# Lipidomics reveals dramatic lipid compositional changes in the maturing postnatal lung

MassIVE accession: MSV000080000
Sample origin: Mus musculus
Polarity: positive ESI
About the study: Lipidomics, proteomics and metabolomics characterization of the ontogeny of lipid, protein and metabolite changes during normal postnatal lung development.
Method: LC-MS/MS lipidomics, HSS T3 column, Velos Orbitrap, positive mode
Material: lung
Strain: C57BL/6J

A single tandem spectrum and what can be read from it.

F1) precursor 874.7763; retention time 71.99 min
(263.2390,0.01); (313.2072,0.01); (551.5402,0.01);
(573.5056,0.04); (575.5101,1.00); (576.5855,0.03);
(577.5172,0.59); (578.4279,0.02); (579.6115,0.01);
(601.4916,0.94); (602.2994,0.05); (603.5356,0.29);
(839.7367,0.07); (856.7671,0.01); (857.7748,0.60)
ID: The ion is C55H104NO6+.
Peaks:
  857.7748: C55H103NO5+•
  577.5172: C37H69O4+
  573.5056: C34H69O6+
